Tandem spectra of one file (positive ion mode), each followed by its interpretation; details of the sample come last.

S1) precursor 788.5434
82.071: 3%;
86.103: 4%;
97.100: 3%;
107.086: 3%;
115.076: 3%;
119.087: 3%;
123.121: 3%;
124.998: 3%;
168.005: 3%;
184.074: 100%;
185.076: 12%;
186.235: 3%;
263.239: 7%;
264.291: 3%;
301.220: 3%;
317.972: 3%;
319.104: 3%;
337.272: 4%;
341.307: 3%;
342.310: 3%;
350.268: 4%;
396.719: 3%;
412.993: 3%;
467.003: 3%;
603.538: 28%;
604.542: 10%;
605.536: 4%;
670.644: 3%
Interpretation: Likely formula C42H78NO10P ([M+H]+, ion C42H79NO10P+). (p = 0.92). tR 9.0 min.
Peaks:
- 263.239: C18H31O+
- 337.272: C21H37O3+
- 603.538: C39H71O4+ (loss of C3H8NO6P)
- 605.536: C35H73O7+ (loss of C7H6NO3P)

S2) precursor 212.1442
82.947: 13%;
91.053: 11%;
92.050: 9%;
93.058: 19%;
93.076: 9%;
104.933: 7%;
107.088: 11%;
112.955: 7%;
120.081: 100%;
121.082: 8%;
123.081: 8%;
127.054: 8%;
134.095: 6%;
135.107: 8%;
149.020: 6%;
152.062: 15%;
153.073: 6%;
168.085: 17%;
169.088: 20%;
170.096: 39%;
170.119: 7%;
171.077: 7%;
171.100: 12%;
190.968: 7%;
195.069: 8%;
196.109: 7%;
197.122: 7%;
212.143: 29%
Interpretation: Likely formula C15H17N ([M+H]+, ion C15H18N+). (p = 0.93). tR 7.3 min.
Peaks:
- 91.053: C7H7+ (loss of C8H11N)
- 92.050: C6H6N+ (loss of C9H12)
- 120.081: C8H10N+ (loss of C7H8)
- 127.054: C10H7+ (loss of C5H11N)
- 170.096: C12H12N+ (loss of C3H6)
- 212.143: C15H18N+ precursor

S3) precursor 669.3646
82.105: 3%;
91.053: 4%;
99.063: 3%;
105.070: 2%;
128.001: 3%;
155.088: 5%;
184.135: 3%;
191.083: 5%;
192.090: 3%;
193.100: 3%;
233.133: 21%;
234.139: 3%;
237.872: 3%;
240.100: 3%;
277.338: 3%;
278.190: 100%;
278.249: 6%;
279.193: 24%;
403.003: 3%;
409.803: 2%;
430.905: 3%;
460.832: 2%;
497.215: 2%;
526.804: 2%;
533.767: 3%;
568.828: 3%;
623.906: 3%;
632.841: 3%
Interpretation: Ion formula C42H50N2NaO4+; adduct and structure open. (p = 0.91). tR 4.8 min.
Structure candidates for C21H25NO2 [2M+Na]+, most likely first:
- CN(C)CCCC1(OC=O)c2ccccc2CCc2ccccc21 (in silico), p=0.15
- other, p=0.85
Peaks:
- 278.249: C18H32NO+

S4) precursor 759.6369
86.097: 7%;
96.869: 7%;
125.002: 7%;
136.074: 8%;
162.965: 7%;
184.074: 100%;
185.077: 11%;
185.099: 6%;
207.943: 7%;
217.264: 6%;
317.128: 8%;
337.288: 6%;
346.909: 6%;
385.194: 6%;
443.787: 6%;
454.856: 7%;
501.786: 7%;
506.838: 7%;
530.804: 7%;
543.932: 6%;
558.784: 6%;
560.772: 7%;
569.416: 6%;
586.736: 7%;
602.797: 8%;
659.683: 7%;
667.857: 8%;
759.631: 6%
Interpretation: [M+H]+ of SM 38:1;O2, C43H87N2O6P (rule-based lipid annotation). tR 7.5 min.
Peaks:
- 86.097: C5H12N+
- 184.074: C5H15NO4P+
- 759.631: C43H88N2O6P+ precursor

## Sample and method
Source: Homo sapiens
Mass spectrometer: maXis
Material: breast milk
Method: RPLC positive mode, maXis impact HD
Data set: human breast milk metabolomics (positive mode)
